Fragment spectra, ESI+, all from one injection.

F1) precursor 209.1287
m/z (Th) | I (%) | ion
209.1282 | 100.00 | precursor
193.0939 | 12.11 | 
191.1174 | 39.53 | C11H15N2O+
179.1164 | 19.56 | C10H15N2O+
178.1107 | 18.33 | C10H14N2O+•
175.0866 | 14.56 | C10H11N2O+
166.0985 | 14.73 | C10H14O2+•
165.1011 | 11.94 | C9H13N2O+
163.1229 | 49.17 | C10H15N2+
163.0965 | 15.71 | 
162.1134 | 21.85 | 
162.0896 | 19.07 | 
161.1062 | 13.50 | C10H13N2+
151.0872 | 22.91 | C8H11N2O+
150.1137 | 36.57 | 
149.1066 | 79.69 | C9H13N2+
147.0879 | 14.81 | 
138.1069 | 15.88 | 
136.0981 | 59.57 | C8H12N2+•
135.0909 | 61.62 | C8H11N2+
134.0824 | 18.74 | 
133.0749 | 36.33 | C8H9N2+
123.0928 | 28.15 | C7H11N2+
121.0758 | 40.75 | C7H9N2+
120.0658 | 11.94 | 
109.0755 | 15.38 | C6H9N2+
108.0654 | 23.07 | 
107.0597 | 12.36 | C6H7N2+
Identity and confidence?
Composition C11H17N2O2+; not identified further. tR 0.8 min.

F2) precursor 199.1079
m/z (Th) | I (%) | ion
199.1073 | 9.30 | 
179.1186 | 5.44 | 
163.0853 | 16.61 | C9H11N2O+
152.0883 | 7.14 | 
151.1251 | 7.21 | 
151.0856 | 30.69 | C8H11N2O+
140.0883 | 5.76 | 
139.0845 | 34.57 | 
138.1140 | 27.64 | 
138.0786 | 100.00 | C7H10N2O+•
137.1044 | 14.64 | 
137.0704 | 41.58 | C7H9N2O+
135.0915 | 75.44 | C8H11N2+
133.0750 | 15.55 | C8H9N2+
123.0908 | 33.64 | C7H11N2+
123.0535 | 14.04 | 
122.0837 | 81.49 | C7H10N2+•
122.0607 | 5.37 | C7H8NO+
121.0750 | 26.15 | C7H9N2+
118.0647 | 5.83 | C8H8N+
111.0910 | 7.50 | C6H11N2+
110.0832 | 14.14 | 
109.0768 | 27.15 | C6H9N2+
108.0678 | 12.94 | C6H8N2+•
107.0610 | 22.30 | C6H7N2+
96.0684 | 18.42 | 
95.0601 | 18.20 | C5H7N2+
94.0656 | 24.04 | C6H8N+
Best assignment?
Ion C9H15N2O3+, likely [M+H]+ of C9H14N2O3; structure open. tR 0.8 min.

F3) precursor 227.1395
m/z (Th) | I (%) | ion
227.1391 | 80.86 | precursor
210.1299 | 6.88 | 
209.1282 | 61.67 | C11H17N2O2+
192.1207 | 2.69 | 
191.1180 | 14.04 | C11H15N2O+
180.1217 | 12.50 | 
179.1179 | 81.74 | C10H15N2O+
178.1089 | 2.98 | 
166.1073 | 2.40 | 
165.1017 | 5.87 | C9H13N2O+
163.1232 | 27.34 | C10H15N2+
162.1137 | 2.37 | 
161.1062 | 2.59 | 
151.1184 | 10.91 | 
151.0867 | 2.46 | 
150.1147 | 100.00 | C9H14N2+•
150.0696 | 2.27 | 
149.1072 | 56.88 | C9H13N2+
137.1062 | 15.38 | C8H13N2+
136.0988 | 30.74 | C8H12N2+•
135.0909 | 48.90 | C8H11N2+
133.0752 | 2.83 | 
123.0911 | 3.02 | 
122.0828 | 5.84 | 
121.0757 | 14.37 | C7H9N2+
109.0755 | 18.58 | C6H9N2+
108.0695 | 2.39 | 
95.0603 | 5.05 | C5H7N2+
What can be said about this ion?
Ion C11H19N2O3+, likely [M+H]+ of C11H18N2O3; structure open. tR 0.5 min.

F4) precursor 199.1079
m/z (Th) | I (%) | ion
199.1048 | 6.06 | 
180.1104 | 5.58 | 
163.0851 | 19.96 | 
161.1080 | 6.29 | 
151.0856 | 40.14 | C8H11N2O+
147.0914 | 5.73 | 
139.0835 | 27.71 | 
138.0788 | 100.00 | C7H10N2O+•
137.0706 | 30.35 | C7H9N2O+
135.0913 | 52.39 | C8H11N2+
134.0805 | 9.56 | C5H12NO3+
133.0767 | 13.93 | C8H9N2+
126.0537 | 9.59 | C6H8NO2+
124.0991 | 7.71 | 
123.0905 | 9.59 | C7H11N2+
123.0555 | 15.47 | C6H7N2O+
122.0837 | 72.75 | C7H10N2+•
121.0753 | 14.62 | C7H9N2+
120.0664 | 9.22 | C4H10NO3+
111.0914 | 5.99 | C6H11N2+
110.0821 | 12.87 | 
110.0623 | 4.93 | 
109.0762 | 24.44 | C6H9N2+
108.0672 | 9.89 | 
107.0620 | 7.17 | 
96.0698 | 6.32 | 
95.0600 | 9.81 | C5H7N2+
94.0645 | 22.68 | C6H8N+
Annotation?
Ion C9H15N2O3+, likely [M+H]+ of C9H14N2O3; structure open. tR 0.8 min.

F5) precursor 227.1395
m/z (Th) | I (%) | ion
227.1387 | 46.97 | precursor
211.1437 | 2.71 | 
210.1320 | 3.32 | 
209.1283 | 33.84 | C11H17N2O2+
209.0942 | 3.91 | 
192.1205 | 5.07 | 
191.1172 | 30.00 | C11H15N2O+
179.1171 | 17.35 | C10H15N2O+
165.1018 | 4.58 | C9H13N2O+
165.0677 | 3.85 | 
163.1230 | 21.90 | C10H15N2+
163.0871 | 3.75 | 
162.1138 | 6.41 | 
161.1069 | 3.56 | 
150.1109 | 9.95 | 
149.1072 | 100.00 | C9H13N2+
147.0529 | 3.23 | 
137.1065 | 7.43 | C8H13N2+
136.0979 | 24.73 | C5H14NO3+
135.0914 | 59.86 | C8H11N2+
121.0749 | 8.81 | C7H9N2+
120.0679 | 5.18 | 
119.0598 | 4.17 | C7H7N2+
111.0430 | 2.90 | 
108.0821 | 3.20 | 
108.0659 | 5.72 | C3H10NO3+
107.0592 | 5.59 | C6H7N2+
93.0545 | 2.94 | 
Identity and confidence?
Ion C11H19N2O3+, likely [M+H]+ of C11H18N2O3; structure open. tR 0.6 min.

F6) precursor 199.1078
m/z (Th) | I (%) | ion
185.0796 | 17.46 | 
163.0887 | 14.84 | 
152.1073 | 17.46 | 
151.0851 | 28.27 | 
146.0609 | 26.25 | C9H8NO+
139.0868 | 41.09 | C7H11N2O+
138.1128 | 13.89 | 
138.0781 | 100.00 | C7H10N2O+•
137.1046 | 19.59 | 
137.0716 | 33.50 | C7H9N2O+
136.0750 | 27.78 | C8H10NO+
135.0918 | 41.92 | C8H11N2+
124.0419 | 16.63 | 
123.0901 | 29.10 | 
123.0579 | 22.92 | 
122.0831 | 89.31 | C7H10N2+•
121.0756 | 32.18 | C7H9N2+
120.0796 | 52.83 | C8H10N+
118.0643 | 45.97 | C8H8N+
117.0595 | 14.14 | 
110.0843 | 14.14 | 
110.0623 | 16.50 | 
108.0809 | 16.50 | C7H10N+
107.0611 | 18.18 | C6H7N2+
103.0542 | 24.58 | C8H7+
94.0636 | 39.06 | 
93.0593 | 13.89 | 
80.0497 | 31.13 | C5H6N+
What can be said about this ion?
Ion C9H15N2O3+, likely [M+H]+ of C9H14N2O3; structure open. tR 0.9 min.

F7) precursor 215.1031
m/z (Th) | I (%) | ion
162.0541 | 9.23 | C9H8NO2+
144.0444 | 15.61 | C9H6NO+
136.0749 | 26.93 | C8H10NO+
135.0610 | 13.33 | 
134.0596 | 93.75 | C8H8NO+
134.0224 | 10.33 | C7H4NO2+
133.0515 | 25.51 | C8H7NO+•
125.0421 | 6.42 | 
124.0390 | 82.71 | C6H6NO2+
123.0554 | 50.63 | C6H7N2O+
122.0226 | 13.29 | C6H4NO2+
121.0450 | 9.19 | 
120.0441 | 93.75 | C7H6NO+
118.0650 | 26.05 | C8H8N+
117.0575 | 16.44 | C8H7N+•
108.0808 | 9.45 | C7H10N+
108.0447 | 27.69 | C6H6NO+
107.0696 | 10.18 | 
107.0493 | 11.32 | C7H7O+
106.0650 | 100.00 | C7H8N+
106.0284 | 8.81 | C6H4NO+
105.0595 | 8.20 | 
96.0438 | 6.61 | C5H6NO+
94.0650 | 22.63 | C6H8N+
94.0287 | 7.79 | C5H4NO+
93.0562 | 10.60 | C6H7N+•
81.0523 | 6.61 | 
80.0479 | 8.70 | 
Best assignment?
Ion C9H15N2O4+, likely [M+H]+ of C9H14N2O4; structure open. tR 0.5 min.

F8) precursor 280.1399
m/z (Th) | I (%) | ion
262.1286 | 18.02 | C11H20NO6+
245.1208 | 3.74 | 
244.1176 | 27.29 | C11H18NO5+
234.1331 | 4.34 | C10H20NO5+
217.1260 | 11.38 | 
216.1231 | 100.00 | C10H18NO4+
199.1155 | 3.74 | 
198.1122 | 33.45 | C10H16NO3+
196.0973 | 3.74 | C10H14NO3+
180.1015 | 4.87 | 
168.1028 | 2.60 | C9H14NO2+
161.0679 | 12.37 | 
156.1015 | 5.13 | C8H14NO2+
154.0860 | 8.07 | C8H12NO2+
150.0916 | 4.84 | C9H12NO+
150.0574 | 2.83 | 
143.0577 | 6.33 | 
133.0318 | 2.48 | 
130.0856 | 7.87 | C6H12NO2+
127.0386 | 4.61 | 
126.0910 | 4.19 | 
118.0855 | 2.88 | C5H12NO2+
114.0911 | 9.66 | C6H12NO+
112.0389 | 5.86 | 
102.0916 | 6.13 | C5H12NO+
97.0291 | 3.63 | C5H5O2+
87.0311 | 4.47 | 
84.0805 | 6.88 | C5H10N+
Annotation?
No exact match. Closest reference: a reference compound, CC(C)(C)C(N)C(=O)OCC(=O)C(O)C(O)C(O)CO ([M+H]+ 294.1547), shifted by -14.0157 (-CH2). Likely C11H21NO7, observed as [M+H]+. The link is tentative. tR 0.4 min.

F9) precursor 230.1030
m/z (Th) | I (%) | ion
212.0907 | 8.21 | C10H14NO4+
194.0820 | 30.03 | C10H12NO3+
182.0828 | 6.70 | 
176.0697 | 10.04 | C10H10NO2+
166.0857 | 7.20 | C9H12NO2+
152.0712 | 12.66 | C8H10NO2+
148.0735 | 8.48 | 
140.0708 | 11.23 | C7H10NO2+
138.0905 | 22.19 | C8H12NO+
138.0550 | 12.01 | C7H8NO2+
136.0772 | 9.95 | 
130.0636 | 7.79 | 
128.0700 | 7.75 | C6H10NO2+
127.0384 | 11.05 | C6H7O3+
124.0759 | 9.26 | C7H10NO+
122.0614 | 7.66 | 
120.0804 | 5.96 | C8H10N+
114.0554 | 6.10 | C5H8NO2+
112.0767 | 16.14 | C6H10NO+
110.0594 | 21.64 | C6H8NO+
109.0286 | 16.42 | C6H5O2+
98.0595 | 96.97 | C5H8NO+
98.0336 | 7.57 | 
97.0285 | 100.00 | C5H5O2+
96.0449 | 11.97 | C5H6NO+
95.0494 | 7.01 | C6H7O+
86.0602 | 49.24 | C4H8NO+
84.0840 | 5.78 | 
Identity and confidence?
Composition C10H16NO5+; not identified further. tR 0.8 min.
Structure candidates for C10H17NO6 [M+H-H2O]+, most likely first: 0.21 1-[(2,3,4,5-tetrahydroxyoxan-2-yl)methyl]pyrrolidin-2-one, O=C1CCCN1CC1(O)OCC(O)C(O)C1O; 0.79 not listed

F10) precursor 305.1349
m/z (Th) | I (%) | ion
305.1342 | 21.33 | precursor
287.1229 | 25.76 | C12H19N2O6+
269.1134 | 19.56 | C12H17N2O5+
251.1016 | 17.54 | 
233.0917 | 26.51 | C12H13N2O3+
227.1025 | 73.88 | C10H15N2O4+
221.0927 | 14.11 | 
209.0919 | 46.09 | C10H13N2O3+
205.0964 | 15.50 | 
197.0918 | 14.16 | 
191.0819 | 100.00 | C10H11N2O2+
187.0856 | 15.03 | C11H11N2O+
179.0815 | 29.88 | C9H11N2O2+
175.0864 | 19.62 | C10H11N2O+
173.0706 | 28.52 | C10H9N2O+
165.0651 | 15.30 | C8H9N2O2+
163.0865 | 52.25 | C9H11N2O+
162.0774 | 15.47 | 
161.0708 | 33.06 | C9H9N2O+
150.0766 | 15.72 | C5H12NO4+
149.0703 | 60.50 | C8H9N2O+
145.0756 | 17.75 | C9H9N2+
137.0704 | 36.04 | C7H9N2O+
136.0618 | 13.84 | C7H8N2O+•
135.0907 | 15.72 | C8H11N2+
134.0837 | 14.40 | C8H10N2+•
133.0750 | 25.88 | C8H9N2+
121.0754 | 14.05 | C7H9N2+
What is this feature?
Formula C12H20N2O7, ion [M+H]+. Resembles Deoxyfructosazine (OCC(O)C(O)Cc1cnc(C(O)C(O)C(O)CO)cn1) but not peak for peak; possibly an isomer. Belongs to Organoheterocyclic compounds > Diazines. tR 0.4 min.

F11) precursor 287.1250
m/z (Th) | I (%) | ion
287.1244 | 95.65 | precursor
269.1139 | 50.83 | C12H17N2O5+
251.1015 | 28.25 | C12H15N2O4+
233.0904 | 31.13 | C12H13N2O3+
223.1086 | 33.76 | C11H15N2O3+
209.0916 | 54.00 | C10H13N2O3+
205.0970 | 66.16 | C11H13N2O2+
203.0799 | 23.84 | C11H11N2O2+
197.0913 | 31.20 | C9H13N2O3+
191.0810 | 96.34 | C10H11N2O2+
187.0851 | 50.39 | C11H11N2O+
179.0818 | 49.88 | C9H11N2O2+
177.1004 | 36.28 | 
177.0651 | 32.15 | C9H9N2O2+
175.0866 | 46.36 | C10H11N2O+
173.0714 | 28.47 | C10H9N2O+
163.0859 | 100.00 | C9H11N2O+
161.0706 | 61.72 | C9H9N2O+
159.0911 | 25.83 | C10H11N2+
151.0865 | 36.43 | C8H11N2O+
149.0703 | 80.81 | C8H9N2O+
147.0910 | 35.03 | C9H11N2+
147.0547 | 60.11 | C8H7N2O+
145.0751 | 34.89 | C9H9N2+
137.0711 | 37.38 | C7H9N2O+
135.0552 | 24.43 | C7H7N2O+
133.0747 | 42.90 | C8H9N2+
123.0546 | 64.70 | C6H7N2O+
Identity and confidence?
Composition C12H19N2O6+; not identified further. Class: Diazines. tR 0.9 min.

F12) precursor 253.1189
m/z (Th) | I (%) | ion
253.1202 | 99.88 | precursor
251.1032 | 49.03 | 
235.1068 | 39.60 | C12H15N2O3+
217.0951 | 46.63 | 
207.1168 | 35.57 | 
205.0960 | 28.68 | C11H13N2O2+
199.0875 | 29.64 | C12H11N2O+
189.1017 | 27.15 | C11H13N2O+
177.1023 | 24.74 | C10H13N2O+
175.0850 | 49.91 | 
174.0784 | 67.62 | C10H10N2O+•
171.0905 | 24.67 | C11H11N2+
164.0706 | 41.12 | C9H10NO2+
161.0708 | 58.34 | C9H9N2O+
160.0625 | 80.05 | C9H8N2O+•
159.0903 | 27.74 | C10H11N2+
158.0821 | 37.02 | C7H12NO3+
157.0754 | 53.49 | C10H9N2+
150.0546 | 25.03 | C8H8NO2+
147.0901 | 35.35 | 
146.0832 | 71.80 | C9H10N2+•
146.0584 | 44.12 | 
145.0751 | 100.00 | C9H9N2+
144.0673 | 27.67 | C9H8N2+•
134.0603 | 24.38 | C8H8NO+
133.0745 | 35.87 | 
122.0600 | 81.50 | C7H8NO+
121.0744 | 24.38 | 
Which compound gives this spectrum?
Ion C12H17N2O4+, likely [M+H]+ of C12H16N2O4; structure open. tR 0.8 min.

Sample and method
Organism: Solanum tuberosum
Instrument: maXis Impact
Sample metadata: material: potato tuber; treatment: Chips; method: C18 reversed-phase, positive polarity, maXis Impact; flesh color: Red; strain: All Red
Study: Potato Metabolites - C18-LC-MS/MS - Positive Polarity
